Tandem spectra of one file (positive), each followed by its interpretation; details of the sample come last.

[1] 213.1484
79.055  0.26 (C6H7+ loss of C6H14O3) / 81.070  1.00 (C6H9+ loss of C6H12O3) / 83.086  0.26 (C6H11+ loss of C6H10O3) / 91.055  0.21 (C7H7+ loss of C5H14O3) / 93.070  0.68 (C7H9+ loss of C5H12O3) / 95.086  0.35 (C7H11+ loss of C5H10O3) / 97.065  0.16 (C6H9O+ loss of C6H12O2) / 107.086  0.38 (C8H11+ loss of C4H10O3) / 121.101  0.20 (C9H13+ loss of C3H8O3) / 133.101  0.27 / 135.117  0.29 (C10H15+ loss of C2H6O3) / 149.132  0.54 (C11H17+ loss of CH2O2 + H2O) / 159.117  0.28 (C12H15+ loss of 3 H2O) / 195.138  0.15 (C12H19O2+ loss of H2O)
The ion is C12H21O3+. Elutes at 225 s.

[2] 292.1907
105.070  1.00 (C8H9+ loss of C9H17NO3) / 106.073  0.10 / 122.096  0.12 (C8H12N+ loss of C9H14O3) / 274.180  0.17 (C17H24NO2+ loss of H2O)
C17H26NO3+; most likely C17H25NO3 as [M+H]+. No structure assigned. Elutes at 228 s.
Structure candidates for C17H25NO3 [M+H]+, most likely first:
  9-oxo-9-(2-phenylethylamino)nonanoic acid, O=C(O)CCCCCCCC(=O)NCCc1ccccc1 (in silico): 21%
  9-hydroxy-8-oxo-N-(2-phenylethyl)nonanamide, O=C(CO)CCCCCCC(=O)NCCc1ccccc1: 5%
  other: 74%

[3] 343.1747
81.070  0.15 (C6H9+) / 83.050  0.19 (C5H7O+) / 91.055  0.15 (C7H7+) / 93.070  0.31 (C7H9+) / 105.070  0.37 (C8H9+) / 107.086  0.17 (C8H11+) / 119.086  0.19 (C9H11+) / 121.101  0.33 (C9H13+) / 145.101  0.47 (C11H13+ loss of C6H14O7) / 155.070  0.15 (C8H11O3+ loss of C9H16O4) / 163.112  1.00 (C11H15O+ loss of C6H12O6) / 164.115  0.15 / 223.133  0.58 (C13H19O3+ loss of C4H8O4) / 283.154  0.31 (C15H23O5+ loss of C2H4O2)
C17H27O7+; most likely C17H26O7 as [M+H]+. No structure assigned. Likely class: Carboxylic acids and derivatives. Elutes at 225 s.

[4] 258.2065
88.112  0.20 (C5H14N+ loss of C9H14O3) / 107.086  0.07 (C8H11+ loss of C6H17NO3) / 124.112  0.18 (C8H14N+ loss of C6H14O3) / 152.107  0.22 / 170.117  1.00 (C9H16NO2+ loss of C5H12O) / 171.121  0.12 / 212.201  0.06 (C13H26NO+ loss of CH2O2) / 240.195  0.54 (C14H26NO2+ loss of H2O) / 241.199  0.11 / 258.206  0.06 (precursor)
C14H28NO3+; most likely C14H27NO3 as [M+H]+. No structure assigned. Elutes at 223 s.
Structure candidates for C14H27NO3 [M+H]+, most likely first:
  9-oxo-9-(pentylamino)nonanoic acid, CCCCCNC(=O)CCCCCCCC(=O)O: 26%
  CCC(C)CNC(=O)CCCCCCCC(=O)O (in silico): 7%
  other: 67%

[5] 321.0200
105.070  0.04 (C8H9+) / 229.052  0.18 (C13H10ClN2+ loss of C2HClO2) / 275.013  1.00 (C14H9Cl2N2+ loss of CH2O2) / 276.017  0.18 / 277.010  0.54 / 280.188  0.04 / 303.008  0.48 (C15H9Cl2N2O+ loss of H2O) / 304.012  0.10 / 304.227  0.04 / 305.005  0.27 / 321.019  0.33 (precursor)
C15H11Cl2N2O2+; most likely C15H10Cl2N2O2 as [M+H]+. No structure assigned. Elutes at 226 s.
Structure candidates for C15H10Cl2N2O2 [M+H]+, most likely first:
  lorazepam, O=C1Nc2ccc(Cl)cc2C(c2ccccc2Cl)=NC1O: 26%
  3,7-dichloro-4-hydroxy-5-phenyl-3H-1,4-benzodiazepin-2-one, O=C1N=c2ccc(Cl)cc2=C(c2ccccc2)N(O)C1Cl: 9%
  other: 65%

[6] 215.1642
76.040  0.12 / 79.055  0.08 (C6H7+ loss of C6H16O3) / 81.070  1.00 (C6H9+ loss of C6H14O3) / 82.074  0.07 / 83.086  0.08 (C6H11+ loss of C6H12O3) / 90.055  0.24 / 93.070  0.09 (C7H9+ loss of C5H14O3) / 95.086  0.34 (C7H11+ loss of C5H12O3) / 107.086  0.06 (C8H11+ loss of C4H12O3) / 109.101  0.11 (C8H13+ loss of C4H10O3) / 123.117  0.49 (C9H15+ loss of C3H8O3) / 135.117  0.08 (C10H15+ loss of C2H8O3) / 141.127  0.10 (C9H17O+ loss of C3H6O2) / 144.044  0.08
C12H23O3+; most likely C12H22O3 as [M+H]+. No structure assigned. Elutes at 222 s.

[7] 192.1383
100.076  0.06 (C5H10NO+ loss of C7H8) / 119.049  1.00 (C8H7O+ loss of C4H11N) / 120.052  0.11 / 149.023  0.16 / 192.138  0.84 (precursor)
The ion is C12H18NO+. Elutes at 230 s.

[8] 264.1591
86.097  1.00 (C5H12N+ loss of C10H10O3) / 87.100  0.07 / 105.070  0.51 (C8H9+ loss of C7H13NO3) / 106.073  0.05 / 132.102  0.66 (C6H14NO2+ loss of C9H8O) / 133.106  0.05 / 218.154  0.11 (C14H20NO+ loss of CH2O2)
C15H22NO3+; most likely C15H21NO3 as [M+H]+. No structure assigned. Elutes at 230 s.

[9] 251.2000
81.070  1.00 (C6H9+ loss of C10H18O2) / 93.070  0.28 (C7H9+ loss of C9H18O2) / 95.086  1.00 (C7H11+ loss of C9H16O2) / 107.086  0.25 (C8H11+ loss of C8H16O2) / 109.101  0.82 (C8H13+ loss of C8H14O2) / 121.101  0.27 (C9H13+ loss of C7H14O2) / 123.117  0.42 (C9H15+ loss of C7H12O2) / 133.101  0.18 / 135.117  0.24 (C10H15+ loss of C6H12O2) / 147.117  0.25 (C11H15+ loss of C5H12O2) / 177.002  0.27 / 217.026  0.33 / 233.163  0.22 / 251.199  0.57 (precursor)
The ion is C16H27O2+. Elutes at 229 s.

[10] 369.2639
81.070  0.54 (C6H9+) / 83.086  0.43 (C6H11+) / 89.060  0.37 / 93.070  0.45 (C7H9+) / 95.086  0.49 (C7H11+) / 105.070  0.34 (C8H9+) / 107.086  0.44 (C8H11+) / 109.101  0.34 (C8H13+) / 119.086  0.32 (C9H11+) / 121.101  0.35 (C9H13+) / 133.101  0.31 / 277.216  1.00 (C18H29O2+ loss of C3H8O3) / 278.216  0.38 / 309.131  0.32
Best ion formula, uncertain: C21H37O5+. Elutes at 223 s.

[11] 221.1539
81.070  0.66 (C6H9+ loss of C8H12O2) / 91.055  0.36 (C7H7+ loss of C7H14O2) / 93.070  0.60 (C7H9+ loss of C7H12O2) / 95.086  0.53 (C7H11+ loss of C7H10O2) / 105.070  0.35 (C8H9+ loss of C6H12O2) / 107.086  0.48 (C8H11+ loss of C6H10O2) / 109.102  0.44 (C8H13+ loss of C6H8O2) / 119.049  0.41 (C8H7O+ loss of C6H14O) / 119.086  0.36 (C9H11+ loss of C5H10O2) / 121.101  0.41 (C9H13+ loss of C5H8O2) / 137.060  1.00 (C8H9O2+ loss of C6H12) / 149.012  0.58 / 178.122  0.45 / 221.157  0.41
The ion is C14H21O2+. Elutes at 223 s.

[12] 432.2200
89.060  0.21 (C4H9O2+) / 91.055  0.23 (C7H7+) / 95.050  0.40 (C6H7O+) / 105.070  0.21 (C8H9+) / 117.070  0.85 (C9H9+) / 119.086  0.20 (C9H11+) / 129.070  0.13 (C10H9+) / 131.086  0.33 (C10H11+) / 133.101  0.33 / 157.101  0.27 (C12H13+) / 175.112  1.00 (C12H15O+) / 176.115  0.16 / 235.133  0.54 (C14H19O3+ loss of C6H15NO6) / 295.154  0.20 (C16H23O5+ loss of C4H11NO4)
C20H34NO9+; most likely C20H30O9 as [M+NH4]+. No structure assigned. Elutes at 231 s.

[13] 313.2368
79.055  0.31 (C6H7+) / 81.070  0.58 (C6H9+) / 93.070  0.53 (C7H9+) / 95.086  0.50 (C7H11+) / 97.102  0.35 (C7H13+) / 107.086  0.40 (C8H11+) / 109.101  0.70 (C8H13+) / 121.101  0.40 (C9H13+ loss of C9H20O4) / 125.096  0.32 (C8H13O+ loss of C10H20O3) / 135.117  0.41 (C10H15+ loss of C8H18O4) / 139.112  0.46 (C9H15O+ loss of C9H18O3) / 173.117  0.46 (C9H17O3+ loss of C9H16O) / 277.216  1.00 (C18H29O2+ loss of 2 H2O) / 295.226  0.63 (C18H31O3+ loss of H2O)
The ion is C18H33O4+. Elutes at 226 s.

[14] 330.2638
81.070  0.45 (C6H9+) / 93.070  0.33 (C7H9+) / 95.086  0.40 (C7H11+) / 107.086  0.24 (C8H11+) / 109.101  0.60 (C8H13+) / 133.101  0.26 / 149.132  0.29 (C11H17+ loss of C7H19NO4) / 155.107  0.31 (C9H15O2+ loss of C9H21NO2) / 158.154  0.37 (C9H20NO+ loss of C9H16O3) / 173.117  1.00 (C9H17O3+ loss of C9H19NO) / 189.112  0.24 (C9H17O4+ loss of C9H19N) / 195.138  0.29 / 277.216  0.62 (C18H29O2+ loss of 2 H2O + NH3) / 295.226  0.32 (C18H31O3+ loss of H2O + NH3)
The ion is C18H36NO4+. Elutes at 225 s.

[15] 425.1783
93.070  0.06 (C7H9+) / 105.070  0.08 (C8H9+) / 114.066  0.09 / 121.101  0.08 (C9H13+) / 145.101  0.10 (C11H13+) / 163.112  0.23 (C11H15O+) / 223.133  0.13 (C13H19O3+) / 283.154  0.07 / 305.136  0.54 (C15H22NaO5+ loss of C4H8O4) / 306.139  0.12 / 365.157  0.81 (C17H26NaO7+ loss of C2H4O2) / 366.160  0.19 / 367.171  0.07 (C17H28NaO7+ loss of C2H2O2) / 425.178  1.00 (precursor)
C19H30NaO9+; most likely C19H30O9 as [M+Na]+. No structure assigned. Elutes at 224 s.
Structure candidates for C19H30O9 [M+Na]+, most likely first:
  CCC(OC(C)=O)C(C)C1OC(OC(C)=O)(C(=O)OC)CC(OC(C)=O)C1C: 7%
  CC(=O)OCC(OC(C)=O)C(OC(C)=O)C1OC(C)(C)CC(OC(C)=O)C1C: 5%
  CCC(OC(C)=O)C(OC(C)=O)C1OC(C)(C(=O)OC)CC(OC(C)=O)C1C: 4%
  CCC(OC(C)=O)C(OC(C)=O)C1OC(OC(C)=O)(C(=O)OC)CC(C)C1C: 4%
  other: 80%

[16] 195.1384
79.055  0.30 (C6H7+ loss of C6H12O2) / 81.070  1.00 (C6H9+ loss of C6H10O2) / 91.055  0.32 (C7H7+ loss of C5H12O2) / 93.070  0.68 (C7H9+ loss of C5H10O2) / 95.086  0.41 (C7H11+ loss of C5H8O2) / 107.086  0.35 (C8H11+ loss of C4H8O2) / 117.070  0.17 (C9H9+ loss of C3H10O2) / 131.086  0.18 (C10H11+ loss of C2H8O2) / 133.101  0.46 / 135.117  0.60 (C10H15+ loss of C2H4O2) / 149.132  0.37 (C11H17+ loss of CH2O2) / 159.117  0.32 (C12H15+ loss of 2 H2O) / 177.127  0.25 (C12H17O+ loss of H2O) / 195.137  0.45 (precursor)
The ion is C12H19O2+. Possibly an in-source product of scan 14. Elutes at 224 s.

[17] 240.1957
79.055  0.09 (C6H7+ loss of C8H19NO2) / 86.097  0.04 (C5H12N+ loss of C9H14O2) / 88.113  0.41 (C5H14N+ loss of C9H12O2) / 93.070  0.04 (C7H9+ loss of C7H17NO2) / 105.034  0.05 (C7H5O+ loss of C7H21NO) / 107.086  0.16 (C8H11+ loss of C6H15NO2) / 124.112  0.28 (C8H14N+ loss of C6H12O2) / 125.096  0.07 (C8H13O+ loss of C6H13NO) / 135.080  0.05 / 152.107  0.16 (C9H14NO+ loss of C5H12O) / 170.117  1.00 (C9H16NO2+ loss of C5H10) / 171.121  0.12 / 212.201  0.10 (C13H26NO+ loss of CO) / 240.196  0.39 (precursor)
The ion is C14H26NO2+. Elutes at 225 s.
Structure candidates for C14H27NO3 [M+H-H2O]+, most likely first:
  9-oxo-9-(pentylamino)nonanoic acid, CCCCCNC(=O)CCCCCCCC(=O)O: 9%
  CCC(C)CNC(=O)CCCCCCCC(=O)O (in silico): 5%
  other: 86%

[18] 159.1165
79.055  0.04 (C6H7+ loss of C6H8) / 81.070  0.05 (C6H9+ loss of C6H6) / 91.055  0.10 (C7H7+ loss of C5H8) / 105.070  0.12 (C8H9+ loss of C4H6) / 113.964  0.03 / 117.070  0.33 (C9H9+ loss of C3H6) / 118.073  0.04 / 119.086  0.03 (C9H11+ loss of C3H4) / 128.951  0.06 / 131.086  0.34 (C10H11+ loss of C2H4) / 132.089  0.04 / 135.945  0.03 / 146.961  0.05 / 159.117  1.00 (precursor)
The ion is C12H15+. Elutes at 227 s.
Structure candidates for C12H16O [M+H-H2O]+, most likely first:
  4,6-dimethyl-1,2,3,4-tetrahydronaphthalen-1-ol, Cc1ccc2c(c1)C(C)CCC2O: 9%
  1,6-dimethyl-3,4-dihydro-2H-naphthalen-1-ol, Cc1ccc2c(c1)CCCC2(C)O: 9%
  4,5-dimethyl-1,2,3,4-tetrahydronaphthalen-1-ol, Cc1cccc2c1C(C)CCC2O: 5%
  2,2,5-trimethyl-1,3-dihydroinden-1-ol, Cc1ccc2c(c1)CC(C)(C)C2O: 3%
  other: 74%

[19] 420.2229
83.050  0.08 (C5H7O+) / 93.070  0.15 (C7H9+) / 105.070  0.19 (C8H9+) / 119.086  0.12 (C9H11+) / 121.065  0.08 (C8H9O+) / 121.101  0.22 (C9H13+) / 135.117  0.09 (C10H15+) / 145.101  0.36 (C11H13+) / 163.112  0.87 (C11H15O+) / 164.115  0.14 / 223.133  0.67 (C13H19O3+ loss of C6H15NO6) / 224.136  0.12 / 283.154  1.00 (C15H23O5+ loss of C4H11NO4) / 284.157  0.21
C19H34NO9+; most likely C19H30O9 as [M+NH4]+. No structure assigned. Elutes at 224 s.
Structure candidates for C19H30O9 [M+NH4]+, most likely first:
  CC(=O)OCC(OC(C)=O)C(OC(C)=O)C1OC(C)(C)CC(OC(C)=O)C1C: 7%
  CCC(OC(C)=O)C(C)C1OC(OC(C)=O)(C(=O)OC)CC(OC(C)=O)C1C: 3%
  other: 90%

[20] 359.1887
79.055  0.57 (C6H7+) / 81.070  0.96 (C6H9+) / 93.070  1.00 (C7H9+) / 95.086  0.72 (C7H11+) / 105.070  0.44 (C8H9+) / 107.086  0.72 (C8H11+) / 109.101  0.69 (C8H13+) / 119.086  0.58 (C9H11+) / 121.101  0.68 (C9H13+) / 133.101  0.57 / 135.117  0.67 (C10H15+) / 193.049  0.42 (C10H9O4+ loss of C8H22OS) / 277.216  0.66 (C18H29O2+ loss of H2O3S) / 359.188  0.53 (precursor)
Precursor ion composition C18H31O5S+; no structure assigned. Elutes at 230 s.

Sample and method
Sample origin: Homo sapiens
Acquired on: Q Exactive
Preparation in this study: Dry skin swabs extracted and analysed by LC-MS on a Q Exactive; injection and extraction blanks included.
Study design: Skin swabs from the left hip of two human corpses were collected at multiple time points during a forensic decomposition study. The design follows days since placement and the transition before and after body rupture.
Clinical group: post rupture
Material: skin swab, left hip (dry swab)
Time: 10 days since placement
Title: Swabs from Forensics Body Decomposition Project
